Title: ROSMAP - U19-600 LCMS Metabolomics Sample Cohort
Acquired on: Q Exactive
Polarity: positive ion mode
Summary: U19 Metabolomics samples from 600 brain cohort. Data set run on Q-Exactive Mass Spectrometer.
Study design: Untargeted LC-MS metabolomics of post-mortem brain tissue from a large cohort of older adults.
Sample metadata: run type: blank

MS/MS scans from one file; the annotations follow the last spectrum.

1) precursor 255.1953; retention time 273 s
**dominant (> 25 %)** 237.1849 [C15H25O2+ (H2O lost)], 219.1742 [C15H23O+ (2 H2O lost)], 191.1793 [C14H23+ (CH2O2 + H2O lost)], 151.1119 [C10H15O+], 137.0962 [C9H13O+], 121.1014 [C9H13+], 109.1015 [C8H13+], 107.0858 [C8H11+], 95.0860 [C7H11+], 83.0861 [C6H11+], 69.0706 [C5H9+]
**intermediate (5–25 %)** 179.1429 [C12H19O+ (C3H8O2 lost)], 177.1273 [C12H17O+ (C3H10O2 lost)], 161.1325 [C12H17+ (C3H10O3 lost)], 135.1171 [C10H15+], 113.0601 [C6H9O2+], 93.0705 [C7H9+], 81.0705 [C6H9+]
2) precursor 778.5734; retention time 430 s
**dominant (> 25 %)** 390.3081, 390.2779 [C20H41NO4P+], 389.3045, 121.1014 [C9H13+], 109.1015 [C8H13+], 107.0860 [C8H11+], 95.0861 [C7H11+], 93.0704 [C7H9+], 85.1018 [C6H13+], 81.0705 [C6H9+], 79.0549 [C6H7+], 71.0862 [C5H11+], 67.0549 [C5H7+], 57.0707 [C4H9+], 57.0342 [C3H5O+]
**intermediate (5–25 %)** 146.9819, 133.1013 [C10H13+], 119.0858 [C9H11+]
3) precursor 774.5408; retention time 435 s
**dominant (> 25 %)** 184.0733 [C5H15NO4P+], 164.0083, 120.9664
**intermediate (5–25 %)** 392.2926 [C20H43NO4P+], 385.2735, 185.0772, 135.1170 [C10H15+], 125.0002 [C2H6O4P+], 121.1015 [C9H13+], 105.0704 [C8H9+], 95.0862 [C7H11+], 93.0705 [C7H9+], 91.0548 [C7H7+], 86.0971 [C5H12N+], 79.0550 [C6H7+], 69.0706 [C5H9+], 67.0550 [C5H7+], 57.0708 [C4H9+]
4) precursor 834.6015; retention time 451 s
**dominant (> 25 %)** 184.0734 [C5H15NO4P+]
**intermediate (5–25 %)** 264.2691 [C18H34N+], 185.0778, 86.0971 [C5H12N+]
**minor (≤ 5 %)** 620.0317, 589.1765, 272.0375, 271.7374, 253.8658, 207.9203, 170.1668, 160.0844, 125.0002 [C2H6O4P+]
5) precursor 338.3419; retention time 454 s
**dominant (> 25 %)** 338.3419 [C22H44NO+ (precursor)], 149.1326 [C11H17+], 135.1170 [C10H15+], 121.1015 [C9H13+], 111.1171 [C8H15+], 109.1017 [C8H13+], 97.1017 [C7H13+], 95.0861 [C7H11+], 83.0862 [C6H11+], 81.0705 [C6H9+], 71.0863 [C5H11+], 69.0707 [C5H9+], 57.0707 [C4H9+], 55.0551 [C4H7+]
**intermediate (5–25 %)** 321.3159 [C22H41O+ (NH3 lost)], 303.3051 [C22H39+ (H2O + NH3 lost)], 114.0917 [C6H12NO+], 67.0550 [C5H7+]
6) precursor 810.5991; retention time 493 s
**dominant (> 25 %)** 264.2685 [C18H34N+], 184.0734 [C5H15NO4P+]
**intermediate (5–25 %)** 265.2721, 146.9818, 125.0002 [C2H6O4P+], 86.0970 [C5H12N+]
**minor (≤ 5 %)** 252.2685, 185.0768
7) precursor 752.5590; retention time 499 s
**dominant (> 25 %)** 392.2923 [C20H43NO4P+], 361.2737 [C23H37O3+], 294.3157 [C20H40N+], 133.1014 [C10H13+], 121.1014 [C9H13+], 119.0858 [C9H11+], 105.0703 [C8H9+], 95.0860 [C7H11+], 93.0704 [C7H9+], 91.0548 [C7H7+], 81.0705 [C6H9+], 79.0549 [C6H7+], 67.0550 [C5H7+]
**intermediate (5–25 %)** 362.2768, 131.0856 [C10H11+], 107.0859 [C8H11+], 69.0706 [C5H9+], 57.0707 [C4H9+]

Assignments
1 (255.1953): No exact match. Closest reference: 1-methyl-4-(6-methylhept-5-en-2-yl)-2,3-dioxabicyclo[2.2.2]oct-5-ene, CC(C)=CCCC(C)C12C=CC(C)(CC1)OO2 ([M+H]+ 237.1849), shifted by +18.0106 (+H2O). That gives C15H27O3+. The formula is firmer than the structure.
2 (778.5734): Composition C45H81NO7P+; not identified further. Likely class: Glycerophospholipids.
3 (774.5408): Best ion formula, uncertain: C45H77NO7P+. This ion alone may not settle the call.
4 (834.6015): [M+H]+ of PC 40:6, C48H84NO8P (rule-based lipid annotation). Sum composition; the individual chains are not resolved.
5 (338.3419): C22H43NO, seen as [M+H]+: FA 22:1 amide. Double-bond position and branching are not determined. (fatty acid amide)
6 (810.5991): [M+H]+ of PC 38:4, C46H84NO8P.
7 (752.5590): Composition C43H79NO7P+; not identified further. Likely class: Glycerophospholipids.
